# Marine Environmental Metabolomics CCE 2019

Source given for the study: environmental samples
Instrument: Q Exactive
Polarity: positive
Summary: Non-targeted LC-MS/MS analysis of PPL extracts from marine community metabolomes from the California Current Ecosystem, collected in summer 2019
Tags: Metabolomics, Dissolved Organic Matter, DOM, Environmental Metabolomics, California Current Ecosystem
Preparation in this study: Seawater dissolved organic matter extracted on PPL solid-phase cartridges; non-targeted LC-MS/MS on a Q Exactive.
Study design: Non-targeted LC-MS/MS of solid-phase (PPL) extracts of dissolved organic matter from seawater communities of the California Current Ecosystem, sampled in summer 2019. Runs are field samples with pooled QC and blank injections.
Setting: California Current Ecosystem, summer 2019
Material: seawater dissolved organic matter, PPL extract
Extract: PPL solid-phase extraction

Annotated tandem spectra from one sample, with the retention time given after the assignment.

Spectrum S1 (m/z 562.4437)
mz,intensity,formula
85.1017,3,C6H13+
89.0603,20,
97.1017,1,C7H13+
111.1173,1,
117.0913,1,
133.0861,11,
177.1122,3,
271.2632,2,C17H35O2+
283.1756,3,
315.2896,1,C19H39O3+
320.2195,4,
334.2359,4,C18H33NNaO3+
348.2516,3,C19H35NNaO3+
465.3793,11,
465.4446,1,
482.4054,1,
562.4446,100,C32H61NNaO5+ precursor
Spectrum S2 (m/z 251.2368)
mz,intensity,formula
95.0861,10,C7H11+
97.0651,6,C6H9O+
107.0858,10,C8H11+
109.1018,8,C8H13+
110.0715,6,
111.0808,6,C7H11O+
112.0877,6,
119.0856,6,C9H11+
121.1014,11,C9H13+
125.0965,9,C8H13O+
135.1168,7,C10H15+
159.1174,7,
163.1109,8,
195.1199,6,
209.1340,7,
233.1174,8,
233.1541,6,
251.2371,100,C17H31O+ precursor
Spectrum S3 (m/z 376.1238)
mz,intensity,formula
191.0703,22,C11H11O3+
205.0869,27,C12H13O3+
221.0813,23,C12H13O4+
249.0763,33,C13H13O5+
267.0872,31,C13H15O6+
277.0715,49,C14H13O6+
277.1075,35,
295.0824,68,C14H15O7+
295.1171,23,
305.0656,25,C15H13O7+
305.1026,35,
313.0914,52,
323.0764,71,C15H15O8+
323.1128,55,
341.0867,100,C15H17O9+
341.1229,33,
358.1398,31,
359.0975,26,C15H19O10+
Spectrum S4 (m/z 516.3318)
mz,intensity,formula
81.0705,51,C6H9+
84.0450,94,C4H6NO+
85.0290,62,C4H5O2+
93.0705,54,C7H9+
95.0861,55,C7H11+
102.0555,65,C4H8NO2+
107.0860,48,C8H11+
119.0858,34,C9H11+
121.0651,39,C8H9O+
121.1014,39,C9H13+
135.1168,61,C10H15+
145.1012,45,
147.1170,47,C11H15+
159.1170,100,
173.1326,39,C13H17+
201.1273,39,C14H17O+
397.2740,57,C26H37O3+
415.2847,54,C26H39O4+
Spectrum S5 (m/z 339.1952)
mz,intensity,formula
107.0860,8,C8H11+
119.0860,6,C9H11+
133.1013,8,
145.1012,6,
157.1015,7,
171.1170,6,C13H15+
173.0961,23,C12H13O+
189.1276,11,C13H17O+
199.1118,7,C14H15O+
217.1222,26,C14H17O2+
227.1065,6,C15H15O2+
245.1172,100,C15H17O3+
251.1442,6,C18H19O+
265.1587,16,C19H21O+
281.0936,24,
293.1872,6,
303.1591,48,
339.1983,34,C22H27O3+ precursor
Spectrum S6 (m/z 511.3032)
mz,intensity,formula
81.0707,2,C6H9+
95.0861,3,C7H11+
107.0860,3,C8H11+
109.1017,2,C8H13+
119.0860,2,C9H11+
121.1017,3,C9H13+
123.0807,2,C8H11O+
137.0964,2,C9H13O+
171.1179,2,C13H15+
175.0730,3,C9H12NaO2+
189.0893,4,C10H14NaO2+
217.0839,3,C11H14NaO3+
218.0915,3,C11H15NaO3+•
232.1436,25,
259.1313,4,C14H20NaO3+
274.1536,8,
426.2372,12,
511.3029,100,C29H44NaO6+ precursor
Spectrum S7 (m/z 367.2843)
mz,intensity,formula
81.0705,69,C6H9+
93.0706,51,C7H9+
95.0496,49,C6H7O+
95.0860,100,C7H11+
105.0703,53,C8H9+
107.0860,89,C8H11+
109.1015,57,C8H13+
119.0857,58,C9H11+
121.1014,62,C9H13+
133.1013,96,
135.1171,67,C10H15+
145.1014,67,
157.1012,50,
159.1168,56,
171.1163,53,
173.0969,49,C12H13O+
179.1064,76,C11H15O2+
187.1109,50,
Spectrum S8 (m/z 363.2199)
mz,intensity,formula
77.0063,4,
85.1018,30,C6H13+
95.0497,5,C6H7O+
95.0860,4,
99.1171,3,
105.0009,100,C3H5O2S+
119.0859,3,
133.1014,3,
157.1017,3,
159.1168,3,
177.0217,23,C6H9O4S+
195.0322,3,
227.1066,11,
251.0707,4,
322.1927,4,
Spectrum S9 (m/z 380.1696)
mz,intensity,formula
225.1278,16,C16H17O+
253.1222,17,C17H17O2+
255.1374,18,
257.1171,19,C16H17O3+
271.1329,24,C17H19O3+
299.1283,47,C18H19O4+
299.1645,27,
316.1589,15,
317.1386,61,C18H21O5+
317.1747,18,
327.1225,32,
327.1594,31,
345.1333,79,C19H21O6+
345.1706,52,
362.1625,33,
363.1438,100,C19H23O7+
363.1819,38,
380.1663,41,

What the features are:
S1 (562.4437): Ion C32H61NNaO5+, likely [M+Na]+ of C32H61NO5; structure open. Class: Carboxylic acids and derivatives. Another ion of the same compound would help confirm this. It comes off at 12.0 min.
S2 (251.2368): Ion formula C17H31O+; adduct and structure open. It comes off at 11.2 min.
Chance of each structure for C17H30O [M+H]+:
  1-(5-methyl-2-propan-2-ylcyclohexyl)hept-3-en-2-one, CCCC=CC(=O)CC1CC(C)CCC1C(C)C 0.11
  3-methylcyclohexadec-5-en-1-one, CC1CC=CCCCCCCCCCCC(=O)C1 0.09
  4-[2-(4-propylcyclohexyl)ethyl]cyclohexan-1-one, CCCC1CCC(CCC2CCC(=O)CC2)CC1 0.08
  4-(4-pentylcyclohexyl)cyclohexan-1-one, CCCCCC1CCC(C2CCC(=O)CC2)CC1 0.04
  not listed 0.68
S3 (376.1238): Ion C15H22NO10+, likely [M+NH4]+ of C15H18O10; structure open. It comes off at 1.6 min.
S4 (516.3318): Ion formula C30H46NO6+; adduct and structure open. It comes off at 10.8 min.
S5 (339.1952): Ion formula C22H27O3+; adduct and structure open. It comes off at 9.4 min.
S6 (511.3032): Ion C29H44NaO6+, likely [M+Na]+ of C29H44O6; structure open. Another ion of the same compound would help confirm this. It comes off at 10.8 min.
S7 (367.2843): Ion C22H39O4+, likely [M+H]+ of C22H38O4; structure open. It comes off at 10.2 min.
S8 (363.2199): Ion C18H35O5S+, likely [M+H]+ of C18H34O5S; structure open. Class: Carboxylic acids and derivatives. It comes off at 10.4 min.
Chance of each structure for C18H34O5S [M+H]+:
  CCCCCCCCCCCCOC(=O)CCS(=O)CCC(=O)O (in silico) 0.12
  not listed 0.88
S9 (380.1696): Ion C19H26NO7+, likely [M+NH4]+ of C19H22O7; structure open. It comes off at 5.6 min.
